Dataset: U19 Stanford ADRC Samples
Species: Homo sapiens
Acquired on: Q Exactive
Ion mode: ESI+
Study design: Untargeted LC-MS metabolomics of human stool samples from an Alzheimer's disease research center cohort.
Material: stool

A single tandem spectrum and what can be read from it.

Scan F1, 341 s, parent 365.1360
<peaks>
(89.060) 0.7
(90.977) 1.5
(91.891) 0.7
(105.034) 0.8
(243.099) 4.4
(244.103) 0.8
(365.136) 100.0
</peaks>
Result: Main product ions: 243.099 C13H16NaO3+, 105.034 C7H5O+. The ion is C20H22NaO5+.
Chance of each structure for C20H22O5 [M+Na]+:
- 0.14 3-(3-benzoyloxypropoxy)propyl benzoate, O=C(OCCCOCCCOC(=O)c1ccccc1)c1ccccc1
- 0.86 something else
